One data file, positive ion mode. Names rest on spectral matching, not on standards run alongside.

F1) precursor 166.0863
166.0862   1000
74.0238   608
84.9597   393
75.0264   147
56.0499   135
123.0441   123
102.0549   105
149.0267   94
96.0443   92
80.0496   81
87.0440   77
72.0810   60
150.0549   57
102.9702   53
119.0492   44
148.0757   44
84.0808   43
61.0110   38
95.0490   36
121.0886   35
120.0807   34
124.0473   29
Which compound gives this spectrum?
The ion is C9H12NO2+. (p = 0.96). RT = 0.3 min.
Peak assignments: 166.0862: C9H12NO2+ precursor; 150.0549: C8H8NO2+ (loss of CH4); 148.0757: C9H10NO+ (loss of H2O); 123.0441: C7H7O2+ (loss of C2H5N); 120.0807: C8H10N+ (loss of CH2O2); 119.0492: C8H7O+ (loss of CH5NO); 102.0549: C4H8NO2+ (loss of C5H4); 96.0443: C5H6NO+ (loss of C4H6O); 95.0490: C6H7O+ (loss of C3H5NO); 87.0440: C4H7O2+ (loss of C5H5N); 84.0808: C5H10N+ (loss of C4H2O2); 80.0496: C5H6N+ (loss of C4H6O2); 74.0238: C2H4NO2+ (loss of C7H8); 56.0499: C3H6N+

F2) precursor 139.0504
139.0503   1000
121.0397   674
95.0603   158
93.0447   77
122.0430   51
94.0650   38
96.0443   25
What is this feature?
[M+H]+ of Urocanic acid (C6H6N2O2); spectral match. O=C(O)C=Cc1c[nH]cn1. RT = 0.3 min.
Peak assignments: 139.0503: C6H7N2O2+ precursor; 121.0397: C6H5N2O+ (loss of H2O); 95.0603: C5H7N2+ (loss of CO2); 93.0447: C5H5N2+ (loss of CH2O2)

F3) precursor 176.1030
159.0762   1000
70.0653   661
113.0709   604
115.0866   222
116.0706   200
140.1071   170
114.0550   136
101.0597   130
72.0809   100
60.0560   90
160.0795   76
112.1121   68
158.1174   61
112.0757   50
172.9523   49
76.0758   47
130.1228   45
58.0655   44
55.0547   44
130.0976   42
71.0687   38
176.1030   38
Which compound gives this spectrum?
Tentative: Citrulline (C6H13N3O3, [M+H]+), NC(=O)NCCCC(N)C(=O)O, or a close isomer. RT = 0.3 min.
Peak assignments: 176.1030: C6H14N3O3+ precursor; 159.0762: C6H11N2O3+ (loss of NH3); 130.0976: C5H12N3O+ (loss of CH2O2); 116.0706: C5H10NO2+ (loss of CH4N2O); 115.0866: C5H11N2O+ (loss of CH3NO2); 114.0550: C5H8NO2+ (loss of CH6N2O); 113.0709: C5H9N2O+ (loss of CH5NO2); 70.0653: C4H8N+

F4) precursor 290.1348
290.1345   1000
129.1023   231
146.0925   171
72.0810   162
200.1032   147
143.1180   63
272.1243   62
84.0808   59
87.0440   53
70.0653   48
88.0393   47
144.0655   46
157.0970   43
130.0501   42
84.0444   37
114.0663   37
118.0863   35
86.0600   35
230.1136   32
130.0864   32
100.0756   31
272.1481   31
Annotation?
The ion is C11H20N3O6+. (p = 0.93). RT = 0.3 min.
Peak assignments: 290.1345: C11H20N3O6+ precursor; 272.1243: C11H18N3O5+ (loss of H2O); 230.1136: C9H16N3O4+ (loss of C2H4O2); 200.1032: C8H14N3O3+ (loss of C3H6O3); 157.0970: C7H13N2O2+; 146.0925: C5H12N3O2+; 144.0655: C6H10NO3+; 143.1180: C7H15N2O+; 130.0864: C6H12NO2+; 130.0501: C5H8NO3+; 129.1023: C6H13N2O+; 118.0863: C5H12NO2+; 114.0663: C4H8N3O+; 100.0756: C5H10NO+; 88.0393: C3H6NO2+; 87.0440: C4H7O2+; 86.0600: C4H8NO+; 84.0808: C5H10N+; 84.0444: C4H6NO+; 72.0810: C4H10N+; 70.0653: C4H8N+

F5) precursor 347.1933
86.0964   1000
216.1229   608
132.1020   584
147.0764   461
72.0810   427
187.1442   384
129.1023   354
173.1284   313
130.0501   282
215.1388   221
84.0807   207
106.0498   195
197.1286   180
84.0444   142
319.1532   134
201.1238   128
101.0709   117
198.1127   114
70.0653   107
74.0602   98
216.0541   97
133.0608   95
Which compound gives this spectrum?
C14H27N4O6+; most likely C14H26N4O6 as [M+H]+. No structure assigned. Class: Polypeptides. (p = 0.91). RT = 0.4 min.
Ranked candidates for C14H26N4O6 [M+H]+: Leu-Ser-Gln, CC(C)CC(N)C(=O)NC(CO)C(=O)NC(CCC(N)=O)C(=O)O (8%); Ser-Leu-Gln, CC(C)CC(NC(=O)C(N)CO)C(=O)NC(CCC(N)=O)C(=O)O (6%); something else (86%)
Peak assignments: 216.1229: C10H18NO4+; 215.1388: C10H19N2O3+; 201.1238: C9H17N2O3+; 198.1127: C10H16NO3+; 197.1286: C10H17N2O2+; 187.1442: C9H19N2O2+; 173.1284: C8H17N2O2+; 147.0764: C5H11N2O3+; 133.0608: C4H9N2O3+; 132.1020: C6H14NO2+; 130.0501: C5H8NO3+; 129.1023: C6H13N2O+; 106.0498: C3H8NO3+; 101.0709: C4H9N2O+; 86.0964: C5H12N+; 84.0807: C5H10N+; 84.0444: C4H6NO+; 74.0602: C3H8NO+; 72.0810: C4H10N+; 70.0653: C4H8N+

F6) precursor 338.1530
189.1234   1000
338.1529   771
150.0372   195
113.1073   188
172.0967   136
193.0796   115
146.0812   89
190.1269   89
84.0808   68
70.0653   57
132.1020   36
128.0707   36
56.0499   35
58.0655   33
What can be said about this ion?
C16H24N3O3S+; most likely C16H23N3O3S as [M+H]+. No structure assigned. (p = 0.95). RT = 0.4 min.
Peak assignments: 338.1529: C16H24N3O3S+ precursor; 193.0796: C10H13N2S+; 189.1234: C8H17N2O3+; 172.0967: C8H14NO3+; 150.0372: C8H8NS+; 146.0812: C6H12NO3+; 113.1073: C6H13N2+; 84.0808: C5H10N+; 70.0653: C4H8N+

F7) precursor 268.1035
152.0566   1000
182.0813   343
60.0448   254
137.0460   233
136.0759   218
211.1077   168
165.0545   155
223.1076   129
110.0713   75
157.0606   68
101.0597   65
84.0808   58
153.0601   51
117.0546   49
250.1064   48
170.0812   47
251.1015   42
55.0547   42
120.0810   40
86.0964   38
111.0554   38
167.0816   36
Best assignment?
C10H14N5O4+; most likely C10H13N5O4 as [M+H]+. No structure assigned. (p = 0.96). RT = 0.4 min.
Ranked candidates for C10H13N5O4 [M+H]+: 2'-Deoxyguanosine, N=c1nc(O)c2ncn(C3CC(O)C(CO)O3)c2[nH]1 (21%); Nc1nc2nn(C3CC(O)C(CO)O3)cc2c(=O)[nH]1 (6%); O=c1[nH]c(NC2CC(O)C(CO)O2)nc2nc[nH]c12 (5%); something else (68%)
Peak assignments: 170.0812: C8H12NO3+ (loss of C2H2N4O); 157.0606: C6H9N2O3+; 152.0566: C5H6N5O+; 137.0460: C5H5N4O+; 136.0759: C8H10NO+; 120.0810: C8H10N+; 117.0546: C5H9O3+; 110.0713: C5H8N3+; 101.0597: C5H9O2+; 84.0808: C5H10N+; 60.0448: C2H6NO+; 55.0547: C4H7+

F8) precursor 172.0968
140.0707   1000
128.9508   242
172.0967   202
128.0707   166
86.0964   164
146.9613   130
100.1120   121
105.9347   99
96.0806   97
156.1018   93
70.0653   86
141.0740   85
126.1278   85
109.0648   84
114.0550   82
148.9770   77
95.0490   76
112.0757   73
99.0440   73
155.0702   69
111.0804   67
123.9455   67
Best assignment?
C8H14NO3+; most likely C8H13NO3 as [M+H]+. No structure assigned. (p = 0.84). RT = 0.4 min.
Peak assignments: 172.0967: C8H14NO3+ precursor; 155.0702: C8H11O3+ (loss of NH3); 140.0707: C7H10NO2+ (loss of CH4O); 128.0707: C6H10NO2+ (loss of C2H4O); 114.0550: C5H8NO2+ (loss of C3H6O); 112.0757: C6H10NO+ (loss of C2H4O2); 111.0804: C7H11O+ (loss of CH3NO2); 109.0648: C7H9O+ (loss of CH5NO2); 100.1120: C6H14N+ (loss of C2O3); 99.0440: C5H7O2+ (loss of C3H7NO); 96.0806: C6H10N+ (loss of C2H4O3); 95.0490: C6H7O+ (loss of C2H7NO2); 86.0964: C5H12N+ (loss of C3H2O3); 70.0653: C4H8N+

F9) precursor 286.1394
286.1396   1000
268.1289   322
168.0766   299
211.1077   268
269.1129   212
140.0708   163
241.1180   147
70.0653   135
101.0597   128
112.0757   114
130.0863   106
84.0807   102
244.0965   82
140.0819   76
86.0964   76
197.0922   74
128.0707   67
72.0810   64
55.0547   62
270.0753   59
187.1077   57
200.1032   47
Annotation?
The ion is C12H20N3O5+. (p = 0.98). RT = 0.4 min.
Peak assignments: 286.1396: C12H20N3O5+ precursor; 269.1129: C12H17N2O5+ (loss of NH3); 268.1289: C12H18N3O4+ (loss of H2O); 241.1180: C11H17N2O4+ (loss of CH3NO); 211.1077: C10H15N2O3+ (loss of C2H5NO2); 200.1032: C8H14N3O3+ (loss of C4H6O2); 197.0922: C9H13N2O3+ (loss of C3H7NO2); 187.1077: C8H15N2O3+ (loss of C4H5NO2); 168.0766: C7H10N3O2+; 140.0819: C6H10N3O+; 140.0708: C7H10NO2+; 130.0863: C6H12NO2+; 128.0707: C6H10NO2+; 112.0757: C6H10NO+; 101.0597: C5H9O2+; 86.0964: C5H12N+; 84.0807: C5H10N+; 72.0810: C4H10N+; 70.0653: C4H8N+; 55.0547: C4H7+

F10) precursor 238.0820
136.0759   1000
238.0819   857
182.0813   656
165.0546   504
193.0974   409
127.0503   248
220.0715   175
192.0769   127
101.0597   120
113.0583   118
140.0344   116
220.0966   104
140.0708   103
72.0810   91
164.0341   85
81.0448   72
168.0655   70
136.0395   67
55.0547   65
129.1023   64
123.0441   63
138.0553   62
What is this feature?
The ion is C10H12N3O4+. (p = 0.98). RT = 0.4 min.
Peak assignments: 238.0819: C10H12N3O4+ precursor; 220.0715: C10H10N3O3+ (loss of H2O); 192.0769: C9H10N3O2+ (loss of CH2O2); 182.0813: C9H12NO3+ (loss of CN2O); 168.0655: C8H10NO3+ (loss of C2H2N2O); 165.0546: C9H9O3+ (loss of CH3N3O); 164.0341: C8H6NO3+ (loss of C2H6N2O); 140.0708: C7H10NO2+ (loss of C3H2N2O2); 140.0344: C6H6NO3+ (loss of C4H6N2O); 138.0553: C7H8NO2+; 136.0759: C8H10NO+; 136.0395: C7H6NO2+; 127.0503: C5H7N2O2+; 123.0441: C7H7O2+; 101.0597: C5H9O2+; 81.0448: C4H5N2+; 55.0547: C4H7+

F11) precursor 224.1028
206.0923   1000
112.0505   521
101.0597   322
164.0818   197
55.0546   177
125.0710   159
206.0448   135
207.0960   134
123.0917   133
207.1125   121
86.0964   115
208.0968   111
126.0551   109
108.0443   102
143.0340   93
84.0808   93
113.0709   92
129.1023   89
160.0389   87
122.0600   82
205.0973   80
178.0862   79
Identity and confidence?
C10H14N3O3+; most likely C10H13N3O3 as [M+H]+. No structure assigned. (p = 0.77). RT = 0.5 min.
Peak assignments: 206.0923: C10H12N3O2+ (loss of H2O); 164.0818: C8H10N3O+ (loss of C2H4O2); 160.0389: C9H6NO2+ (loss of CH8N2O); 126.0551: C6H8NO2+ (loss of C4H6N2O); 125.0710: C6H9N2O+ (loss of C4H5NO2); 123.0917: C7H11N2+; 122.0600: C7H8NO+; 113.0709: C5H9N2O+; 112.0505: C4H6N3O+; 108.0443: C6H6NO+; 101.0597: C5H9O2+; 84.0808: C5H10N+; 55.0546: C4H7+

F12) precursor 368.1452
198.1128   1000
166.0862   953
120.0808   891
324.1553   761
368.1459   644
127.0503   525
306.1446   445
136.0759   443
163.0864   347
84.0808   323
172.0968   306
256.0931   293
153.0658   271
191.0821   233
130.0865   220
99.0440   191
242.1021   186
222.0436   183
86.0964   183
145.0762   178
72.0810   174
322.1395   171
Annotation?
C16H22N3O7+; most likely C16H21N3O7 as [M+H]+. No structure assigned. (p = 0.71). RT = 0.5 min.
Peak assignments: 368.1459: C16H22N3O7+ precursor; 324.1553: C15H22N3O5+ (loss of CO2); 322.1395: C15H20N3O5+ (loss of CH2O2); 306.1446: C15H20N3O4+ (loss of CH2O3); 256.0931: C10H14N3O5+; 242.1021: C11H16NO5+; 198.1128: C10H16NO3+; 191.0821: C10H11N2O2+; 172.0968: C8H14NO3+; 166.0862: C9H12NO2+; 163.0864: C9H11N2O+; 153.0658: C7H9N2O2+; 145.0762: C9H9N2+; 136.0759: C8H10NO+; 130.0865: C6H12NO2+; 127.0503: C5H7N2O2+; 120.0808: C8H10N+; 99.0440: C5H7O2+; 86.0964: C5H12N+; 84.0808: C5H10N+; 72.0810: C4H10N+

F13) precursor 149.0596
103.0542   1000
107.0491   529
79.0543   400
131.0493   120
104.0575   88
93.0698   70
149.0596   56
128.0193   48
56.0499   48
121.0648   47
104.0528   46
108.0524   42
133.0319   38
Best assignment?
C9H9O2+; most likely C9H8O2 as [M+H]+. No structure assigned. (p = 0.98). RT = 0.5 min.
Peak assignments: 149.0596: C9H9O2+ precursor; 131.0493: C9H7O+ (loss of H2O); 121.0648: C8H9O+ (loss of CO); 107.0491: C7H7O+ (loss of C2H2O); 103.0542: C8H7+ (loss of CH2O2); 93.0698: C7H9+ (loss of C2O2); 79.0543: C6H7+ (loss of C3H2O2)

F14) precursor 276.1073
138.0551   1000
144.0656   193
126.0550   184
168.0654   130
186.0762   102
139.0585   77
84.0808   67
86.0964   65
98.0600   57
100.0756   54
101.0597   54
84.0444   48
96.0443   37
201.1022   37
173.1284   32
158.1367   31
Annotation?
The ion is C11H18NO7+. (p = 1.00). RT = 0.5 min.
Peak assignments: 186.0762: C8H12NO4+ (loss of C3H6O3); 168.0654: C8H10NO3+; 144.0656: C6H10NO3+; 138.0551: C7H8NO2+; 126.0550: C6H8NO2+; 101.0597: C5H9O2+; 100.0756: C5H10NO+; 98.0600: C5H8NO+; 86.0964: C5H12N+; 84.0808: C5H10N+; 84.0444: C4H6NO+

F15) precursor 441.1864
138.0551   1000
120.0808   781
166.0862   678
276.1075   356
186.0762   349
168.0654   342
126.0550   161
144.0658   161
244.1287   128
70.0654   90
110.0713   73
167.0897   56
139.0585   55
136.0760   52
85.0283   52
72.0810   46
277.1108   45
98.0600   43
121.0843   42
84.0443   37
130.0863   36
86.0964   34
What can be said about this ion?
C20H29N2O9+; most likely C20H28N2O9 as [M+H]+. No structure assigned. (p = 0.97). RT = 0.5 min.
Peak assignments: 276.1075: C11H18NO7+; 186.0762: C8H12NO4+; 168.0654: C8H10NO3+; 166.0862: C9H12NO2+; 144.0658: C6H10NO3+; 138.0551: C7H8NO2+; 136.0760: C8H10NO+; 126.0550: C6H8NO2+; 120.0808: C8H10N+; 98.0600: C5H8NO+; 85.0283: C4H5O2+; 72.0810: C4H10N+; 70.0654: C4H8N+

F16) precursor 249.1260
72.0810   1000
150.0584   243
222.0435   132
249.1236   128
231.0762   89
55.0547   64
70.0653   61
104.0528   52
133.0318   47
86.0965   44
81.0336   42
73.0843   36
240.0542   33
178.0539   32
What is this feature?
Level 3: C10H20N2O3S | [M+H]+ | CSCCC(NC(=O)C(N)C(C)C)C(=O)O or isomer. RT = 0.6 min.
Peak assignments: 150.0584: C5H12NO2S+ (loss of C5H9NO); 133.0318: C5H9O2S+; 104.0528: C4H10NS+; 86.0965: C5H12N+; 72.0810: C4H10N+; 70.0653: C4H8N+; 55.0547: C4H7+

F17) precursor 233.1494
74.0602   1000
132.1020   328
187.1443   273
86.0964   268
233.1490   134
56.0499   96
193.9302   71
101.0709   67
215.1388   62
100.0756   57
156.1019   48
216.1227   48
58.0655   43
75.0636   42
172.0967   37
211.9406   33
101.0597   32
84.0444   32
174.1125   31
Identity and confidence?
The ion is C10H21N2O4+. (p = 1.00). RT = 0.6 min.
Peak assignments: 233.1490: C10H21N2O4+ precursor; 216.1227: C10H18NO4+ (loss of NH3); 215.1388: C10H19N2O3+ (loss of H2O); 187.1443: C9H19N2O2+ (loss of CH2O2); 156.1019: C8H14NO2+ (loss of C2H7NO2); 132.1020: C6H14NO2+; 101.0709: C4H9N2O+; 100.0756: C5H10NO+; 86.0964: C5H12N+; 74.0602: C3H8NO+; 58.0655: C3H8N+; 56.0499: C3H6N+

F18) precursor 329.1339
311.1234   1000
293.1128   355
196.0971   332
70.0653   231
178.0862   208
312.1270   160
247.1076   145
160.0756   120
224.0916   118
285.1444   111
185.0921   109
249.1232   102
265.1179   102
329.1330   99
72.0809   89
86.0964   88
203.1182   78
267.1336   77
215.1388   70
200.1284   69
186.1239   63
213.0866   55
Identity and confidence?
C14H21N2O7+; most likely C14H20N2O7 as [M+H]+. No structure assigned. (p = 0.96). RT = 0.6 min.
Peak assignments: 329.1330: C14H21N2O7+ precursor; 311.1234: C14H19N2O6+ (loss of H2O); 293.1128: C14H17N2O5+ (loss of 2 H2O); 285.1444: C13H21N2O5+ (loss of CO2); 267.1336: C13H19N2O4+ (loss of CH2O3); 265.1179: C13H17N2O4+ (loss of CH2O2 + H2O); 249.1232: C13H17N2O3+ (loss of CH4O4); 247.1076: C13H15N2O3+ (loss of CH6O4); 224.0916: C11H14NO4+; 215.1388: C10H19N2O3+; 213.0866: C9H13N2O4+; 203.1182: C12H15N2O+; 200.1284: C10H18NO3+; 196.0971: C10H14NO3+; 185.0921: C8H13N2O3+; 178.0862: C10H12NO2+; 160.0756: C10H10NO+; 86.0964: C5H12N+; 72.0809: C4H10N+; 70.0653: C4H8N+

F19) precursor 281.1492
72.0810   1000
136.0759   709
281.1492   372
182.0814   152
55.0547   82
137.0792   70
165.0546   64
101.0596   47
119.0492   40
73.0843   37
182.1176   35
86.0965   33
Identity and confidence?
Formula C14H20N2O4, ion [M+H]+. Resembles Val-Tyr (CC(C)C(N)C(=O)NC(Cc1ccc(O)cc1)C(=O)O) but not peak for peak; possibly an isomer. Ambiguous: Tyrosyl-Valine (CC(C)C(NC(=O)C(N)Cc1ccc(O)cc1)C(=O)O) fits too. RT = 0.6 min.
Peak assignments: 281.1492: C14H21N2O4+ precursor; 182.0814: C9H12NO3+ (loss of C5H9NO); 165.0546: C9H9O3+; 136.0759: C8H10NO+; 119.0492: C8H7O+; 72.0810: C4H10N+; 55.0547: C4H7+

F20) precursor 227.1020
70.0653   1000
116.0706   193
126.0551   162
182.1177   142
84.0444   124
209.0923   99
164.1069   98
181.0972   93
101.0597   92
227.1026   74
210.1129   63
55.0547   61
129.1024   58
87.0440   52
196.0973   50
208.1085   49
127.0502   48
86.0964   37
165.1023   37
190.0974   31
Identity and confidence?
C10H15N2O4+; most likely C10H14N2O4 as [M+H]+. No structure assigned. (p = 0.91). RT = 0.6 min.
Peak assignments: 227.1026: C10H15N2O4+ precursor; 209.0923: C10H13N2O3+ (loss of H2O); 181.0972: C9H13N2O2+ (loss of CH2O2); 129.1024: C6H13N2O+ (loss of C4H2O3); 127.0502: C5H7N2O2+; 126.0551: C6H8NO2+; 116.0706: C5H10NO2+; 101.0597: C5H9O2+; 87.0440: C4H7O2+; 84.0444: C4H6NO+; 70.0653: C4H8N+; 55.0547: C4H7+

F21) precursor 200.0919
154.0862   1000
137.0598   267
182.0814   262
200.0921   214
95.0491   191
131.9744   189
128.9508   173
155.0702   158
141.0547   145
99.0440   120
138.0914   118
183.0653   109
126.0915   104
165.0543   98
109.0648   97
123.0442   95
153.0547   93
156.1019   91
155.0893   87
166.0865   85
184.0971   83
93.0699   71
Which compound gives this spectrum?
C9H14NO4+; most likely C9H13NO4 as [M+H]+. No structure assigned. (p = 0.72). RT = 0.6 min.
Peak assignments: 200.0921: C9H14NO4+ precursor; 183.0653: C9H11O4+ (loss of NH3); 182.0814: C9H12NO3+ (loss of H2O); 165.0543: C9H9O3+ (loss of H2O + NH3); 156.1019: C8H14NO2+ (loss of CO2); 155.0702: C8H11O3+ (loss of CH3NO); 154.0862: C8H12NO2+ (loss of CH2O2); 153.0547: C8H9O3+ (loss of CH5NO); 141.0547: C7H9O3+ (loss of C2H5NO); 138.0914: C8H12NO+ (loss of CH2O3); 137.0598: C8H9O2+ (loss of CH5NO2); 126.0915: C7H12NO+ (loss of C2H2O3); 123.0442: C7H7O2+ (loss of C2H7NO2); 109.0648: C7H9O+ (loss of C2H5NO3); 99.0440: C5H7O2+; 95.0491: C6H7O+; 93.0699: C7H9+

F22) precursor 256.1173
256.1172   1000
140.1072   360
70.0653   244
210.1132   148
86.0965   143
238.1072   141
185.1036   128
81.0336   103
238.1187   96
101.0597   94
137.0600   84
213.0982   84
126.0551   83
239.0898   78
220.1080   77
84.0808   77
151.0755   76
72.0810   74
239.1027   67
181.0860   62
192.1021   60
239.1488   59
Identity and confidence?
Best ion formula, uncertain: C12H18NO5+. (p = 0.81). RT = 0.6 min.
Peak assignments: 256.1172: C12H18NO5+ precursor; 238.1072: C12H16NO4+ (loss of H2O); 210.1132: C11H16NO3+ (loss of CH2O2); 192.1021: C11H14NO2+ (loss of CH2O2 + H2O); 181.0860: C10H13O3+ (loss of C2H5NO2); 151.0755: C9H11O2+; 140.1072: C8H14NO+; 137.0600: C8H9O2+; 126.0551: C6H8NO2+; 101.0597: C5H9O2+; 86.0965: C5H12N+; 84.0808: C5H10N+; 81.0336: C5H5O+; 72.0810: C4H10N+; 70.0653: C4H8N+

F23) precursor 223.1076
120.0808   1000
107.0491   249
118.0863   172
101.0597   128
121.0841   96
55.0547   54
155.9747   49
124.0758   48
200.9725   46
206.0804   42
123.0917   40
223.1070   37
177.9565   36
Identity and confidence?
C11H15N2O3+; most likely C11H14N2O3 as [M+H]+. No structure assigned. (p = 0.98). RT = 0.6 min.
Peak assignments: 223.1070: C11H15N2O3+ precursor; 206.0804: C11H12NO3+ (loss of NH3); 124.0758: C7H10NO+ (loss of C4H5NO2); 120.0808: C8H10N+; 118.0863: C5H12NO2+; 107.0491: C7H7O+; 101.0597: C5H9O2+; 55.0547: C4H7+

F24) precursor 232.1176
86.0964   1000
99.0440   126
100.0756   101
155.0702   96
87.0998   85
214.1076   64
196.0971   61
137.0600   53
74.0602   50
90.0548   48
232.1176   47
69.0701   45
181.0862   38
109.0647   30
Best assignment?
C10H18NO5+; most likely C10H17NO5 as [M+H]+. No structure assigned. Class: Carboxylic acids and derivatives. (p = 0.96). RT = 0.7 min.
Peak assignments: 232.1176: C10H18NO5+ precursor; 214.1076: C10H16NO4+ (loss of H2O); 196.0971: C10H14NO3+ (loss of 2 H2O); 155.0702: C8H11O3+ (loss of C2H7NO2); 137.0600: C8H9O2+ (loss of C2H9NO3); 100.0756: C5H10NO+; 99.0440: C5H7O2+; 90.0548: C3H8NO2+; 86.0964: C5H12N+; 74.0602: C3H8NO+; 69.0701: C5H9+

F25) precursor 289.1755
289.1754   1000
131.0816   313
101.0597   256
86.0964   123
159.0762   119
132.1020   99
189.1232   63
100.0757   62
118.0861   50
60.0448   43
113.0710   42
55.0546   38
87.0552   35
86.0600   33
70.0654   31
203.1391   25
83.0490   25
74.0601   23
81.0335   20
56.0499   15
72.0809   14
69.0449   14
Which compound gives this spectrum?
The ion is C13H25N2O5+. Class: Carboxylic acids and derivatives. (p = 0.93). RT = 0.8 min.
Peak assignments: 289.1754: C13H25N2O5+ precursor; 203.1391: C9H19N2O3+ (loss of C4H6O2); 189.1232: C8H17N2O3+; 159.0762: C6H11N2O3+; 132.1020: C6H14NO2+; 131.0816: C5H11N2O2+; 118.0861: C5H12NO2+; 113.0710: C5H9N2O+; 101.0597: C5H9O2+; 100.0757: C5H10NO+; 87.0552: C3H7N2O+; 86.0964: C5H12N+; 86.0600: C4H8NO+; 83.0490: C5H7O+; 81.0335: C5H5O+; 74.0601: C3H8NO+; 72.0809: C4H10N+; 70.0654: C4H8N+; 69.0449: C3H5N2+; 60.0448: C2H6NO+; 56.0499: C3H6N+; 55.0546: C4H7+

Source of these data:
Species: Homo sapiens
Instrument: Q Exactive
Sample: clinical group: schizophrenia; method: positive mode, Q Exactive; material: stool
Project: Schizophrenia and aging study
